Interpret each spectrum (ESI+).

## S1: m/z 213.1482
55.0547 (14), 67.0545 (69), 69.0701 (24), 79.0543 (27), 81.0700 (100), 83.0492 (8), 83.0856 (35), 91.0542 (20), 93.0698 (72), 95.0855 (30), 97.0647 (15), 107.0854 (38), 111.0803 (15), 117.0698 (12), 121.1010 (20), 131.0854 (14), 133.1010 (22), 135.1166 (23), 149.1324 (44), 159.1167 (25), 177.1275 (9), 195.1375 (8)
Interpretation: Ion formula C12H21O3+; adduct and structure open. RT 4.4 min.
Peak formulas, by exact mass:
- 195.1375 = C12H19O2+ loss of H2O
- 177.1275 = C12H17O+ loss of 2 H2O
- 159.1167 = C12H15+ loss of 3 H2O
- 149.1324 = C11H17+ loss of CH2O2 + H2O
- 135.1166 = C10H15+ loss of C2H6O3
- 133.1010 = C10H13+ loss of C2H8O3
- 131.0854 = C10H11+ loss of C2H10O3
- 121.1010 = C9H13+ loss of C3H8O3
- 117.0698 = C9H9+ loss of C3H12O3
- 111.0803 = C7H11O+
- 107.0854 = C8H11+
- 97.0647 = C6H9O+
- 95.0855 = C7H11+
- 93.0698 = C7H9+
- 91.0542 = C7H7+
- 83.0856 = C6H11+
- 83.0492 = C5H7O+
- 81.0700 = C6H9+
- 79.0543 = C6H7+
- 69.0701 = C5H9+
- 67.0545 = C5H7+
- 55.0547 = C4H7+

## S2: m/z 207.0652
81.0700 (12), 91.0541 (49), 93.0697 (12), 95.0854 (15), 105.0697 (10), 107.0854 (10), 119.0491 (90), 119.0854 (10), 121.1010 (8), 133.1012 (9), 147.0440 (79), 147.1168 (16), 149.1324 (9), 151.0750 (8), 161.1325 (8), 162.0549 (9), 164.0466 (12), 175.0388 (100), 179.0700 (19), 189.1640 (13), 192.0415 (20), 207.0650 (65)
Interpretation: Ion formula C11H11O4+; adduct and structure open. Class: Cinnamic acids and derivatives. RT 4.3 min.
Peak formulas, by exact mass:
- 207.0650 = C11H11O4+ (precursor)
- 192.0415 = C10H8O4+•
- 179.0700 = C10H11O3+ loss of CO
- 175.0388 = C10H7O3+ loss of CH4O
- 164.0466 = C9H8O3+•
- 151.0750 = C9H11O2+ loss of C2O2
- 147.0440 = C9H7O2+ loss of C2H4O2
- 119.0854 = C9H11+ loss of C2O4
- 119.0491 = C8H7O+ loss of C3H4O3
- 107.0854 = C8H11+ loss of C3O4
- 105.0697 = C8H9+
- 93.0697 = C7H9+
- 91.0541 = C7H7+

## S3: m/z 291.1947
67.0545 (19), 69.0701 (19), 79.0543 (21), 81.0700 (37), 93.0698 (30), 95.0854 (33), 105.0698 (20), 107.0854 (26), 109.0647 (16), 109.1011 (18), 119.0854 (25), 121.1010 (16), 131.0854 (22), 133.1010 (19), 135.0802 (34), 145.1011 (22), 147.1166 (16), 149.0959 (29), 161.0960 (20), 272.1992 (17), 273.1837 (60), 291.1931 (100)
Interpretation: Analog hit: FA 18:2;O3 | [M+H-2H2O]+ | delta -2.0157 | -H2. Ion formula C18H27O3+. The formula is firmer than the structure. RT 4.1 min.
Peak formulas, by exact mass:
- 291.1931 = C18H27O3+ (precursor)
- 273.1837 = C18H25O2+ loss of H2O
- 161.0960 = C11H13O+
- 149.0959 = C10H13O+
- 147.1166 = C11H15+
- 145.1011 = C11H13+
- 135.0802 = C9H11O+
- 133.1010 = C10H13+
- 131.0854 = C10H11+
- 121.1010 = C9H13+
- 119.0854 = C9H11+
- 109.1011 = C8H13+
- 109.0647 = C7H9O+
- 107.0854 = C8H11+
- 105.0698 = C8H9+
- 95.0854 = C7H11+
- 93.0698 = C7H9+
- 81.0700 = C6H9+
- 79.0543 = C6H7+
- 69.0701 = C5H9+
- 67.0545 = C5H7+

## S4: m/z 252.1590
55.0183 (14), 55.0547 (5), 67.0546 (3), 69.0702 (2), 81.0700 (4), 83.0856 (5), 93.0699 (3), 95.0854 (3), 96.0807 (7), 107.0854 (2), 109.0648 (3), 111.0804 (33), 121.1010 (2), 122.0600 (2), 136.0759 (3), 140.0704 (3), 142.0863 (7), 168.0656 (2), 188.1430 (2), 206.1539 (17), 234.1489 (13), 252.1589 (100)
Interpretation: C14H22NO3+; most likely C14H21NO3 as [M+H]+. No structure assigned. RT 4.3 min.
Peak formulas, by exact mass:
- 252.1589 = C14H22NO3+ (precursor)
- 234.1489 = C14H20NO2+ loss of H2O
- 206.1539 = C13H20NO+ loss of CH2O2
- 188.1430 = C13H18N+ loss of CH2O2 + H2O
- 168.0656 = C8H10NO3+ loss of C6H12
- 142.0863 = C7H12NO2+
- 140.0704 = C7H10NO2+
- 136.0759 = C8H10NO+
- 122.0600 = C7H8NO+
- 121.1010 = C9H13+
- 111.0804 = C7H11O+
- 109.0648 = C7H9O+
- 107.0854 = C8H11+
- 96.0807 = C6H10N+
- 95.0854 = C7H11+
- 93.0699 = C7H9+
- 83.0856 = C6H11+
- 81.0700 = C6H9+
- 69.0702 = C5H9+
- 67.0546 = C5H7+
- 55.0547 = C4H7+
- 55.0183 = C3H3O+

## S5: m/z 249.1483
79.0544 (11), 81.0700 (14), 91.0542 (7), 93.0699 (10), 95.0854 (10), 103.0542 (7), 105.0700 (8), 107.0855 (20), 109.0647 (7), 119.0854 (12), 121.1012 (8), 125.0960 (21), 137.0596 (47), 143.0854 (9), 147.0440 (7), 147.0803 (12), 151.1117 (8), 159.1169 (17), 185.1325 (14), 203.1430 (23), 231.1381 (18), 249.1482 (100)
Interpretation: C15H21O3+; most likely C15H20O3 as [M+H]+. No structure assigned. RT 4.3 min.
Peak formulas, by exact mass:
- 249.1482 = C15H21O3+ (precursor)
- 231.1381 = C15H19O2+ loss of H2O
- 203.1430 = C14H19O+ loss of CH2O2
- 185.1325 = C14H17+ loss of CH2O2 + H2O
- 159.1169 = C12H15+ loss of C3H6O3
- 151.1117 = C10H15O+ loss of C5H6O2
- 147.0803 = C10H11O+
- 147.0440 = C9H7O2+
- 143.0854 = C11H11+
- 137.0596 = C8H9O2+
- 125.0960 = C8H13O+
- 121.1012 = C9H13+
- 119.0854 = C9H11+
- 109.0647 = C7H9O+
- 107.0855 = C8H11+
- 105.0700 = C8H9+
- 103.0542 = C8H7+
- 95.0854 = C7H11+
- 93.0699 = C7H9+
- 91.0542 = C7H7+
- 81.0700 = C6H9+
- 79.0544 = C6H7+

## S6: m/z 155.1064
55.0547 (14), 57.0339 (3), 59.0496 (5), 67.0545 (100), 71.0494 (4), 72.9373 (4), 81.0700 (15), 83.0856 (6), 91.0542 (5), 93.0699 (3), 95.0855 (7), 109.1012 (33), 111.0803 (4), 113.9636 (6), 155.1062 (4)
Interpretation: Ion formula C9H15O2+; adduct and structure open. RT 4.4 min.
Peak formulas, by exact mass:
- 155.1062 = C9H15O2+ (precursor)
- 109.1012 = C8H13+ loss of CH2O2
- 95.0855 = C7H11+ loss of C2H4O2
- 91.0542 = C7H7+ loss of C2H8O2
- 83.0856 = C6H11+ loss of C3H4O2
- 81.0700 = C6H9+ loss of C3H6O2
- 71.0494 = C4H7O+ loss of C5H8O
- 67.0545 = C5H7+ loss of C4H8O2
- 59.0496 = C3H7O+ loss of C6H8O
- 55.0547 = C4H7+

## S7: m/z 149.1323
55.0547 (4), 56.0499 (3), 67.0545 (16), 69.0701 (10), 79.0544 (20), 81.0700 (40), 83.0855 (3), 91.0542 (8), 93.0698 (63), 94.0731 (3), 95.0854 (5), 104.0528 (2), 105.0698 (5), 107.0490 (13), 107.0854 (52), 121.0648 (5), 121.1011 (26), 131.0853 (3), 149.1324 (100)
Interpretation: Ion formula C11H17+; adduct and structure open. RT 4.2 min.
Peak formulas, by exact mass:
- 149.1324 = C11H17+ (precursor)
- 121.1011 = C9H13+ loss of C2H4
- 107.0854 = C8H11+ loss of C3H6
- 105.0698 = C8H9+ loss of C3H8
- 95.0854 = C7H11+ loss of C4H6
- 93.0698 = C7H9+ loss of C4H8
- 91.0542 = C7H7+ loss of C4H10
- 83.0855 = C6H11+ loss of C5H6
- 81.0700 = C6H9+ loss of C5H8
- 79.0544 = C6H7+ loss of C5H10
- 69.0701 = C5H9+ loss of C6H8
- 67.0545 = C5H7+ loss of C6H10
- 55.0547 = C4H7+ loss of C7H10

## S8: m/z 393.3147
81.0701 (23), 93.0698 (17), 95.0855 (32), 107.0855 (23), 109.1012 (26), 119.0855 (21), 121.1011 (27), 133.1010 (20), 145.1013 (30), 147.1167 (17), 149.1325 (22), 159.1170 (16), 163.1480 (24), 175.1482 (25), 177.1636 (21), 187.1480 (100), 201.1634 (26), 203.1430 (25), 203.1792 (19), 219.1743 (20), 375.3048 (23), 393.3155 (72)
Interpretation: The ion is best explained as C28H41O+. RT 4.2 min.
Peak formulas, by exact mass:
- 393.3155 = C28H41O+ (precursor)
- 375.3048 = C28H39+ loss of H2O
- 219.1743 = C15H23O+
- 203.1792 = C15H23+
- 203.1430 = C14H19O+
- 201.1634 = C15H21+
- 187.1480 = C14H19+
- 177.1636 = C13H21+
- 175.1482 = C13H19+
- 163.1480 = C12H19+
- 159.1170 = C12H15+
- 149.1325 = C11H17+
- 147.1167 = C11H15+
- 145.1013 = C11H13+
- 133.1010 = C10H13+
- 121.1011 = C9H13+
- 119.0855 = C9H11+
- 109.1012 = C8H13+
- 107.0855 = C8H11+
- 95.0855 = C7H11+
- 93.0698 = C7H9+
- 81.0701 = C6H9+

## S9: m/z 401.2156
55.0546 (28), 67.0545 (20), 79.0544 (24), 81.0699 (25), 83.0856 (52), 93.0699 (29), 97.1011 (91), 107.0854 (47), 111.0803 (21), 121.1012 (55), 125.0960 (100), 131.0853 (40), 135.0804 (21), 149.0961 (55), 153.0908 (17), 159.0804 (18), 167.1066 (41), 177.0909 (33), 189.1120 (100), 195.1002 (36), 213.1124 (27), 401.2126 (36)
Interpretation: C20H33O8+; most likely C20H32O8 as [M+H]+. No structure assigned. RT 4.3 min.
Peak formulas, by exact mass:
- 401.2126 = C20H33O8+ (precursor)
- 213.1124 = C11H17O4+
- 189.1120 = C9H17O4+
- 177.0909 = C11H13O2+
- 167.1066 = C10H15O2+
- 159.0804 = C11H11O+
- 153.0908 = C9H13O2+
- 149.0961 = C10H13O+
- 135.0804 = C9H11O+
- 131.0853 = C10H11+
- 125.0960 = C8H13O+
- 121.1012 = C9H13+
- 111.0803 = C7H11O+
- 107.0854 = C8H11+
- 97.1011 = C7H13+
- 93.0699 = C7H9+
- 83.0856 = C6H11+
- 81.0699 = C6H9+
- 79.0544 = C6H7+
- 67.0545 = C5H7+
- 55.0546 = C4H7+

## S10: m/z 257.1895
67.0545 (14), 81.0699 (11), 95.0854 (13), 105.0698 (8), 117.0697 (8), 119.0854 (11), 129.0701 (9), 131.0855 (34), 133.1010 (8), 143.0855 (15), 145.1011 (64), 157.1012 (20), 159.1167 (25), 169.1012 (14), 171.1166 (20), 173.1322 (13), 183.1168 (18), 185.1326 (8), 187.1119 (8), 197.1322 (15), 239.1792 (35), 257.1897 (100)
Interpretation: Ion formula C18H25O+; adduct and structure open. RT 4.2 min.
Peak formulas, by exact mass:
- 257.1897 = C18H25O+ (precursor)
- 239.1792 = C18H23+ loss of H2O
- 197.1322 = C15H17+ loss of C3H8O
- 187.1119 = C13H15O+ loss of C5H10
- 185.1326 = C14H17+ loss of C4H8O
- 183.1168 = C14H15+ loss of C4H10O
- 173.1322 = C13H17+ loss of C5H8O
- 171.1166 = C13H15+ loss of C5H10O
- 169.1012 = C13H13+ loss of C5H12O
- 159.1167 = C12H15+ loss of C6H10O
- 157.1012 = C12H13+
- 145.1011 = C11H13+
- 143.0855 = C11H11+
- 133.1010 = C10H13+
- 131.0855 = C10H11+
- 129.0701 = C10H9+
- 119.0854 = C9H11+
- 117.0697 = C9H9+
- 105.0698 = C8H9+
- 95.0854 = C7H11+
- 81.0699 = C6H9+
- 67.0545 = C5H7+

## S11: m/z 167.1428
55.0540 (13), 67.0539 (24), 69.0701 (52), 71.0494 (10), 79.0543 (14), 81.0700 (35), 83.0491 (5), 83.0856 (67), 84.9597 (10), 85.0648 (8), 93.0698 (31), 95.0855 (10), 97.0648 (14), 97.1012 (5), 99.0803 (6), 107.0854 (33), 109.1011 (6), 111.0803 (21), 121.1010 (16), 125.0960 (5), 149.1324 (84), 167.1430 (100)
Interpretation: Ion formula C11H19O+; adduct and structure open. RT 4.4 min.
Peak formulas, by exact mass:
- 167.1430 = C11H19O+ (precursor)
- 149.1324 = C11H17+ loss of H2O
- 125.0960 = C8H13O+ loss of C3H6
- 121.1010 = C9H13+ loss of C2H6O
- 111.0803 = C7H11O+ loss of C4H8
- 109.1011 = C8H13+ loss of C3H6O
- 107.0854 = C8H11+ loss of C3H8O
- 99.0803 = C6H11O+ loss of C5H8
- 97.1012 = C7H13+ loss of C4H6O
- 97.0648 = C6H9O+ loss of C5H10
- 95.0855 = C7H11+ loss of C4H8O
- 93.0698 = C7H9+ loss of C4H10O
- 85.0648 = C5H9O+ loss of C6H10
- 83.0856 = C6H11+ loss of C5H8O
- 83.0491 = C5H7O+ loss of C6H12
- 81.0700 = C6H9+ loss of C5H10O
- 79.0543 = C6H7+ loss of C5H12O
- 71.0494 = C4H7O+ loss of C7H12
- 69.0701 = C5H9+ loss of C6H10O
- 67.0539 = C5H7+
- 55.0540 = C4H7+

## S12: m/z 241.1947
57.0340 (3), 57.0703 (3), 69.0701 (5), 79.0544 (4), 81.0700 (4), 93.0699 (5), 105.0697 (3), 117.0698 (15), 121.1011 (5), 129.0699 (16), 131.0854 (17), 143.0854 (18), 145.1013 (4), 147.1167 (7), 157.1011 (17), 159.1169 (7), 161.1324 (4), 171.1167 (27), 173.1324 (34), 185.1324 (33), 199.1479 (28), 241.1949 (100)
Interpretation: Ion formula C18H25+; adduct and structure open. RT 4.4 min.
Peak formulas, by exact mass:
- 241.1949 = C18H25+ (precursor)
- 199.1479 = C15H19+ loss of C3H6
- 185.1324 = C14H17+ loss of C4H8
- 173.1324 = C13H17+ loss of C5H8
- 171.1167 = C13H15+ loss of C5H10
- 161.1324 = C12H17+ loss of C6H8
- 159.1169 = C12H15+ loss of C6H10
- 157.1011 = C12H13+ loss of C6H12
- 147.1167 = C11H15+ loss of C7H10
- 145.1013 = C11H13+ loss of C7H12
- 143.0854 = C11H11+ loss of C7H14
- 131.0854 = C10H11+
- 129.0699 = C10H9+
- 121.1011 = C9H13+
- 117.0698 = C9H9+
- 105.0697 = C8H9+
- 93.0699 = C7H9+
- 81.0700 = C6H9+
- 79.0544 = C6H7+
- 69.0701 = C5H9+
- 57.0703 = C4H9+

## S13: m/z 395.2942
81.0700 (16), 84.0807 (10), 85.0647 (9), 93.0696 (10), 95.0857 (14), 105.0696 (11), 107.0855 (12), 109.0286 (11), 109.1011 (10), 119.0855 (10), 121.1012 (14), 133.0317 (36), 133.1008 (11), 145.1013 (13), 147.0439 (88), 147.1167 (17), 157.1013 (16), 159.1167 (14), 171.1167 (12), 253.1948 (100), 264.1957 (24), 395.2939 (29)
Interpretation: Ion formula C27H39O2+; adduct and structure open. RT 4.1 min.
Peak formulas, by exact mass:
- 395.2939 = C27H39O2+ (precursor)
- 253.1948 = C19H25+
- 171.1167 = C13H15+
- 159.1167 = C12H15+
- 157.1013 = C12H13+
- 147.1167 = C11H15+
- 147.0439 = C9H7O2+
- 145.1013 = C11H13+
- 133.1008 = C10H13+
- 121.1012 = C9H13+
- 119.0855 = C9H11+
- 109.1011 = C8H13+
- 109.0286 = C6H5O2+
- 107.0855 = C8H11+
- 105.0696 = C8H9+
- 95.0857 = C7H11+
- 93.0696 = C7H9+
- 85.0647 = C5H9O+
- 81.0700 = C6H9+

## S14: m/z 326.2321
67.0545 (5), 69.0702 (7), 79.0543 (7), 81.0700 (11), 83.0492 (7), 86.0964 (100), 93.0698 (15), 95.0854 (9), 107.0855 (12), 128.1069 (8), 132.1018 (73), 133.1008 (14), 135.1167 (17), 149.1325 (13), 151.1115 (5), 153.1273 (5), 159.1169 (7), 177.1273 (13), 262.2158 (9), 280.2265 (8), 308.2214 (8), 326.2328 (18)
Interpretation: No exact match. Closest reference: JA-L-Ile, CCC=CCC1C(=O)CCC1CC(=O)NC(C(=O)O)C(C)CC ([M+H]+ 324.2169), shifted by +2.0157 (+H2). Ion C18H32NO4+, neutral C18H31NO4. The link is tentative. RT 4.2 min.
Peak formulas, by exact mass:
- 326.2328 = C18H32NO4+ (precursor)
- 308.2214 = C18H30NO3+ loss of H2O
- 280.2265 = C17H30NO2+ loss of CH2O2
- 262.2158 = C17H28NO+ loss of CH2O2 + H2O
- 177.1273 = C12H17O+
- 153.1273 = C10H17O+
- 151.1115 = C10H15O+
- 149.1325 = C11H17+
- 135.1167 = C10H15+
- 133.1008 = C10H13+
- 132.1018 = C6H14NO2+
- 128.1069 = C7H14NO+
- 107.0855 = C8H11+
- 95.0854 = C7H11+
- 93.0698 = C7H9+
- 86.0964 = C5H12N+
- 83.0492 = C5H7O+
- 81.0700 = C6H9+
- 79.0543 = C6H7+
- 69.0702 = C5H9+
- 67.0545 = C5H7+

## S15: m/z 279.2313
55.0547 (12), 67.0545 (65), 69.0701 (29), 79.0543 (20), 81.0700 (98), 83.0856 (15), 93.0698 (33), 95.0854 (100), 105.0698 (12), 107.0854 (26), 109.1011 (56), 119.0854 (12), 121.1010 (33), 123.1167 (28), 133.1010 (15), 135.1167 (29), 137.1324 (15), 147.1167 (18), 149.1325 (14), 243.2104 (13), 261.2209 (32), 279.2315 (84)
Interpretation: Ion formula C18H31O2+; adduct and structure open. Class: Fatty Acyls. RT 4.4 min.
Peak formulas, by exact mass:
- 279.2315 = C18H31O2+ (precursor)
- 261.2209 = C18H29O+ loss of H2O
- 243.2104 = C18H27+ loss of 2 H2O
- 149.1325 = C11H17+
- 147.1167 = C11H15+
- 137.1324 = C10H17+
- 135.1167 = C10H15+
- 133.1010 = C10H13+
- 123.1167 = C9H15+
- 121.1010 = C9H13+
- 119.0854 = C9H11+
- 109.1011 = C8H13+
- 107.0854 = C8H11+
- 105.0698 = C8H9+
- 95.0854 = C7H11+
- 93.0698 = C7H9+
- 83.0856 = C6H11+
- 81.0700 = C6H9+
- 79.0543 = C6H7+
- 69.0701 = C5H9+
- 67.0545 = C5H7+
- 55.0547 = C4H7+

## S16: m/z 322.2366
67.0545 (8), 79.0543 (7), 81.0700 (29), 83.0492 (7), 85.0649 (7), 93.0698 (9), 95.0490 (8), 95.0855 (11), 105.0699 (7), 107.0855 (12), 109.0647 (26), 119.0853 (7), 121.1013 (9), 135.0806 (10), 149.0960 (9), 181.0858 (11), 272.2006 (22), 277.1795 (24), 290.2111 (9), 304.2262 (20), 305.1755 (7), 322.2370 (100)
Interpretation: Ion formula C19H32NO3+; adduct and structure open. RT 4.2 min.
Peak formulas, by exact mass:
- 322.2370 = C19H32NO3+ (precursor)
- 304.2262 = C19H30NO2+ loss of H2O
- 290.2111 = C18H28NO2+ loss of CH4O
- 277.1795 = C17H25O3+ loss of C2H7N
- 272.2006 = C18H26NO+ loss of CH6O2
- 181.0858 = C10H13O3+
- 149.0960 = C10H13O+
- 135.0806 = C9H11O+
- 121.1013 = C9H13+
- 119.0853 = C9H11+
- 109.0647 = C7H9O+
- 107.0855 = C8H11+
- 105.0699 = C8H9+
- 95.0855 = C7H11+
- 95.0490 = C6H7O+
- 93.0698 = C7H9+
- 85.0649 = C5H9O+
- 83.0492 = C5H7O+
- 81.0700 = C6H9+
- 79.0543 = C6H7+
- 67.0545 = C5H7+

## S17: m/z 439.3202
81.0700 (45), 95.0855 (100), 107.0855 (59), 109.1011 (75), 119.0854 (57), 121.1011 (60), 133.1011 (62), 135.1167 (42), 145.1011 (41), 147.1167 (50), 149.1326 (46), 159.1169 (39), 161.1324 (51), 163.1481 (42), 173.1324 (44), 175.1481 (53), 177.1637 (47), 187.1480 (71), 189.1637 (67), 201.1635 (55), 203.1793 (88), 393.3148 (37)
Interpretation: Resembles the [M+H]+ spectrum of 3-Hydroxy-11-ursen-28,13-olide (CC1CCC23CCC4(C)C5(C)CCC6C(C)(C)C(O)CCC6(C)C5C=CC4(OC2=O)C3C1C, m/z 455.3520); the precursor differs by -CH4. So [M+H]+ of C29H42O3. Treat the relationship as a lead only. RT 4.2 min.
Peak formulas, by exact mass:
- 393.3148 = C28H41O+ loss of CH2O2
- 203.1793 = C15H23+
- 201.1635 = C15H21+
- 189.1637 = C14H21+
- 187.1480 = C14H19+
- 177.1637 = C13H21+
- 175.1481 = C13H19+
- 173.1324 = C13H17+
- 163.1481 = C12H19+
- 161.1324 = C12H17+
- 159.1169 = C12H15+
- 149.1326 = C11H17+
- 147.1167 = C11H15+
- 145.1011 = C11H13+
- 135.1167 = C10H15+
- 133.1011 = C10H13+
- 121.1011 = C9H13+
- 119.0854 = C9H11+
- 109.1011 = C8H13+
- 107.0855 = C8H11+
- 95.0855 = C7H11+
- 81.0700 = C6H9+

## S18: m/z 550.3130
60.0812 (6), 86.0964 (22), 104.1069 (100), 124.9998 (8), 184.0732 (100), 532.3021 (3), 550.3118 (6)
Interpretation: Ion formula C26H49NO9P+; adduct and structure open. Class: Glycerophospholipids. RT 4.3 min.
Peak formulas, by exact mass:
- 550.3118 = C26H49NO9P+ (precursor)
- 184.0732 = C5H15NO4P+
- 124.9998 = C2H6O4P+
- 104.1069 = C5H14NO+
- 86.0964 = C5H12N+
- 60.0812 = C3H10N+

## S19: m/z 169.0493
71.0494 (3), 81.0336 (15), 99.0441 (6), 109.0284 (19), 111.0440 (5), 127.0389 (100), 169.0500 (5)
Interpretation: Ion formula C8H9O4+; adduct and structure open. RT 4.2 min.
Peak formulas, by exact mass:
- 169.0500 = C8H9O4+ (precursor)
- 127.0389 = C6H7O3+ loss of C2H2O
- 111.0440 = C6H7O2+ loss of C2H2O2
- 109.0284 = C6H5O2+ loss of C2H4O2
- 99.0441 = C5H7O2+ loss of C3H2O2
- 81.0336 = C5H5O+ loss of C3H4O3

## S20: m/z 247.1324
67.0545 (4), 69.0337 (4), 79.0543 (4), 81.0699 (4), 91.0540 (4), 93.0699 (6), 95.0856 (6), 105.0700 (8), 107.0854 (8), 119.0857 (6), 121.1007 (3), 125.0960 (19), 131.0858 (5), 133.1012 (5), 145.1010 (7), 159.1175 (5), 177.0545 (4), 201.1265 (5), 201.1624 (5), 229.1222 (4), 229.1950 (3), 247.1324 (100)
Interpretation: Ion formula C15H19O3+; adduct and structure open. RT 4.4 min.
Peak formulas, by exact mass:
- 247.1324 = C15H19O3+ (precursor)
- 229.1222 = C15H17O2+ loss of H2O
- 201.1265 = C14H17O+ loss of CH2O2
- 177.0545 = C10H9O3+ loss of C5H10
- 159.1175 = C12H15+ loss of C3H4O3
- 145.1010 = C11H13+
- 133.1012 = C10H13+
- 131.0858 = C10H11+
- 125.0960 = C8H13O+
- 121.1007 = C9H13+
- 119.0857 = C9H11+
- 107.0854 = C8H11+
- 105.0700 = C8H9+
- 95.0856 = C7H11+
- 93.0699 = C7H9+
- 91.0540 = C7H7+
- 81.0699 = C6H9+
- 79.0543 = C6H7+
- 69.0337 = C4H5O+
- 67.0545 = C5H7+

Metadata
Source given for the study: C57BL/6N
Acquired on: Q Exactive
Study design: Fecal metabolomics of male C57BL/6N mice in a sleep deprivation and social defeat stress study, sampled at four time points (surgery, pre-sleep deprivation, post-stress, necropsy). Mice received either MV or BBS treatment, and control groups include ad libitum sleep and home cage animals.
This injection: extract: methanol-water (1:1); method: C18 reverse phase, positive mode, Q Exactive; latitude and longitude as deposited: 42.06 N, 87.67 W; time: post stress; material: control food
Dataset: ONR Primary - Stool
Tags: sleep, GNPS, ONR, Stool, Metabolomics
Accession: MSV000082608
